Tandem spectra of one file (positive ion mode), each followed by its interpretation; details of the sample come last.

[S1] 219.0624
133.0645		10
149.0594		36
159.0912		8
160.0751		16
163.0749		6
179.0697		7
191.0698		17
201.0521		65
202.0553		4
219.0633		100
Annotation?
Ion formula C10H12NaO4+; adduct and structure open. This ion alone may not settle the call. (p = 0.91). tR 2.0 min.

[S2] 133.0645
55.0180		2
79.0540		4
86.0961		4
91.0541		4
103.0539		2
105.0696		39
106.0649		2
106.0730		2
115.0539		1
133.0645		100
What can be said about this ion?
Fragment formulas: 115.0539 C9H7+, 105.0696 C8H9+, 103.0539 C8H7+, 91.0541 C7H7+, 79.0540 C6H7+, 55.0180 C3H3O+. Neutral formula C9H8O ([M+H]+); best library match cinnamaldehyde, SMILES O=CC=Cc1ccccc1. (Cinnamaldehydes). tR 1.9 min.

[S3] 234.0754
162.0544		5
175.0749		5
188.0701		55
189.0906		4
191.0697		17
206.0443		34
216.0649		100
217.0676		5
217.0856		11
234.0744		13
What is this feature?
Peaks explained: 216.0649 C12H10NO3+, 206.0443 C10H8NO4+, 191.0697 C11H11O3+, 188.0701 C11H10NO2+. Ion C12H12NO4+, likely [M+H]+ of C12H11NO4; structure open. (p = 0.94). tR 3.2 min.

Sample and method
Organism or sample type: Alternaria
Mass spectrometer: Q Exactive
Study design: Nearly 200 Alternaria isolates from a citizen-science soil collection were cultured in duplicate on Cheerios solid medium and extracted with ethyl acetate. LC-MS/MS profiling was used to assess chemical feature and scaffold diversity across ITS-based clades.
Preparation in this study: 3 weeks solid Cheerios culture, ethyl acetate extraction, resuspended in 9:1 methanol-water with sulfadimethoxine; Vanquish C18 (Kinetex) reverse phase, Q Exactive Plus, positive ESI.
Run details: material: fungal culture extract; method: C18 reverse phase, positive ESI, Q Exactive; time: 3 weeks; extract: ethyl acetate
Study: Chemical and Genetic Fungal Diversity
